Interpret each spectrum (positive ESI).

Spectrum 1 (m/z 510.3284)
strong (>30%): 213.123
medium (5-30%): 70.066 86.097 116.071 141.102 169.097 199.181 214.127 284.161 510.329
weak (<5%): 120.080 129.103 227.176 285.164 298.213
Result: Likely formula C25H43N5O6 ([M+H]+, ion C25H44N5O6+). Class: Polypeptides. It comes off at 287 s.
Peak formulas, by exact mass: 510.329 = C25H44N5O6+ (precursor) | 284.161 = C13H22N3O4+ | 213.123 = C10H17N2O3+ | 199.181 = C11H23N2O+ | 169.097 = C8H13N2O2+ | 141.102 = C7H13N2O+ | 116.071 = C5H10NO2+ | 86.097 = C5H12N+ | 70.066 = C4H8N+

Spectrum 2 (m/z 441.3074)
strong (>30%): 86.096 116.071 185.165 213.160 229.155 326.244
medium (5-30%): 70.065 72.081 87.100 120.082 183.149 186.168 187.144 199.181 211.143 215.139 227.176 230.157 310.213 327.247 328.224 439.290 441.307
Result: Likely formula C22H40N4O5 ([M+H]+, ion C22H41N4O5+). It comes off at 316 s.
Peak formulas, by exact mass: 441.307 = C22H41N4O5+ (precursor) | 310.213 = C16H28N3O3+ | 229.155 = C11H21N2O3+ | 215.139 = C10H19N2O3+ | 213.160 = C11H21N2O2+ | 211.143 = C11H19N2O2+ | 199.181 = C11H23N2O+ | 187.144 = C9H19N2O2+ | 185.165 = C10H21N2O+ | 183.149 = C10H19N2O+ | 116.071 = C5H10NO2+ | 86.096 = C5H12N+ | 72.081 = C4H10N+ | 70.065 = C4H8N+

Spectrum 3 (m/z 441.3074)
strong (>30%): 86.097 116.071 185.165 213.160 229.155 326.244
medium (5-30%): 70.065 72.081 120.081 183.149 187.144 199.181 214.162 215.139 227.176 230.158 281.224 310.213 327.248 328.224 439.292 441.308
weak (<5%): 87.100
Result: Likely formula C22H40N4O5 ([M+H]+, ion C22H41N4O5+). It comes off at 318 s.
Peak formulas, by exact mass: 441.308 = C22H41N4O5+ (precursor) | 310.213 = C16H28N3O3+ | 229.155 = C11H21N2O3+ | 227.176 = C12H23N2O2+ | 215.139 = C10H19N2O3+ | 213.160 = C11H21N2O2+ | 199.181 = C11H23N2O+ | 187.144 = C9H19N2O2+ | 185.165 = C10H21N2O+ | 183.149 = C10H19N2O+ | 120.081 = C8H10N+ | 116.071 = C5H10NO2+ | 86.097 = C5H12N+ | 72.081 = C4H10N+ | 70.065 = C4H8N+

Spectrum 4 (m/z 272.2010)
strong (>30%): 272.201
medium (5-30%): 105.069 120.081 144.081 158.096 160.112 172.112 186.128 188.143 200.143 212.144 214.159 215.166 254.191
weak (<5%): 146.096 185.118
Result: Best ion formula, uncertain: C18H26NO+. It comes off at 321 s.
Peak formulas, by exact mass: 272.201 = C18H26NO+ (precursor) | 215.166 = C15H21N+• | 214.159 = C15H20N+ (C3H6O lost) | 200.143 = C14H18N+ (C4H8O lost) | 188.143 = C13H18N+ (C5H8O lost) | 186.128 = C13H16N+ (C5H10O lost) | 172.112 = C12H14N+ | 160.112 = C11H14N+ | 158.096 = C11H12N+ | 146.096 = C10H12N+ | 144.081 = C10H10N+ | 120.081 = C8H10N+ | 105.069 = C8H9+

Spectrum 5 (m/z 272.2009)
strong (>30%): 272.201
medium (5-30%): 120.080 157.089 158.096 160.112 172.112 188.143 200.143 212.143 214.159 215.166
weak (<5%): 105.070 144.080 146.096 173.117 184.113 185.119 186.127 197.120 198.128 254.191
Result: Best ion formula, uncertain: C18H26NO+. It comes off at 325 s.
Peak formulas, by exact mass: 272.201 = C18H26NO+ (precursor) | 254.191 = C18H24N+ (H2O lost) | 215.166 = C15H21N+• | 214.159 = C15H20N+ (C3H6O lost) | 212.143 = C15H18N+ (C3H8O lost) | 200.143 = C14H18N+ (C4H8O lost) | 198.128 = C14H16N+ (C4H10O lost) | 188.143 = C13H18N+ (C5H8O lost) | 186.127 = C13H16N+ (C5H10O lost) | 185.119 = C13H15N+• | 172.112 = C12H14N+ | 160.112 = C11H14N+ | 158.096 = C11H12N+ | 157.089 = C11H11N+• | 146.096 = C10H12N+ | 144.080 = C10H10N+ | 120.080 = C8H10N+ | 105.070 = C8H9+

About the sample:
Organism: Ircinia (sponge)
Setting: Solomon Islands
Material: frozen sponge tissue
Method: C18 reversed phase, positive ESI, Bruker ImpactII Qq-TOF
Extract: dichloromethane-methanol (1:1)
Title: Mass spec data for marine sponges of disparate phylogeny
Tags: Marine sponge, Natural products
